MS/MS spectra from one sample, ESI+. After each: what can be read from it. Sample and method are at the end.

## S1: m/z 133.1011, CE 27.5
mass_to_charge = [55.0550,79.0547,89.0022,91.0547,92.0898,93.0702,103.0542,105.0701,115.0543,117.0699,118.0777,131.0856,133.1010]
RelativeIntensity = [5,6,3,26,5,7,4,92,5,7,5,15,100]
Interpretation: Composition C10H13+; not identified further. Confidence 1.00.
Assigned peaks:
55.0550 C4H7+ loss of C6H6
79.0547 C6H7+ loss of C4H6
91.0547 C7H7+ loss of C3H6
93.0702 C7H9+ loss of C3H4
103.0542 C8H7+ loss of C2H6
105.0701 C8H9+ loss of C2H4
117.0699 C9H9+ loss of CH4
133.1010 precursor

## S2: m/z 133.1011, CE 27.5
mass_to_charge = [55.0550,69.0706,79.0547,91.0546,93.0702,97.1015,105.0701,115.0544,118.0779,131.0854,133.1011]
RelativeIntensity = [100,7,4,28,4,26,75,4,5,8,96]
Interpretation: Composition C10H13+; not identified further. Likely class: Benzene and substituted derivatives. Confidence 1.00.
Assigned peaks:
55.0550 C4H7+ loss of C6H6
69.0706 C5H9+ loss of C5H4
79.0547 C6H7+ loss of C4H6
91.0546 C7H7+ loss of C3H6
105.0701 C8H9+ loss of C2H4
133.1011 precursor

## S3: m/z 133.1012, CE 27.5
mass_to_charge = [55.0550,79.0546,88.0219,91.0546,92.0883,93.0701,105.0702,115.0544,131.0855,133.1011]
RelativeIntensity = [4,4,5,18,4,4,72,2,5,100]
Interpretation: Composition C10H13+; not identified further. Likely class: Benzene and substituted derivatives. Confidence 1.00.
Assigned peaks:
55.0550 C4H7+ loss of C6H6
79.0546 C6H7+ loss of C4H6
91.0546 C7H7+ loss of C3H6
93.0701 C7H9+ loss of C3H4
105.0702 C8H9+ loss of C2H4
133.1011 precursor

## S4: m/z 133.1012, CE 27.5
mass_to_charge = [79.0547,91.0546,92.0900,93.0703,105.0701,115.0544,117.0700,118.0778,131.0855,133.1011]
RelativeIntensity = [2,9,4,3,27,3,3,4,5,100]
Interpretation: Composition C10H13+; not identified further. Confidence 1.00.
Assigned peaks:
79.0547 C6H7+ loss of C4H6
91.0546 C7H7+ loss of C3H6
93.0703 C7H9+ loss of C3H4
105.0701 C8H9+ loss of C2H4
117.0700 C9H9+ loss of CH4
118.0778 C9H10+•
133.1011 precursor

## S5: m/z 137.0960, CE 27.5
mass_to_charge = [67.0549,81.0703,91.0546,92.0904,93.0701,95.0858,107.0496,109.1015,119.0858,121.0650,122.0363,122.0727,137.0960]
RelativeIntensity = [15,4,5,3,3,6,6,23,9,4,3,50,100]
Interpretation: Composition C9H13O+; not identified further. Confidence 1.00.
Assigned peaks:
67.0549 C5H7+ loss of C4H6O
81.0703 C6H9+ loss of C3H4O
91.0546 C7H7+ loss of C2H6O
93.0701 C7H9+ loss of C2H4O
95.0858 C7H11+ loss of C2H2O
107.0496 C7H7O+ loss of C2H6
109.1015 C8H13+ loss of CO
119.0858 C9H11+ loss of H2O
121.0650 C8H9O+ loss of CH4
122.0727 C8H10O+•
137.0960 precursor

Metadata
Source given for the study: Prunus persica
Mass spectrometer: Q Exactive
Data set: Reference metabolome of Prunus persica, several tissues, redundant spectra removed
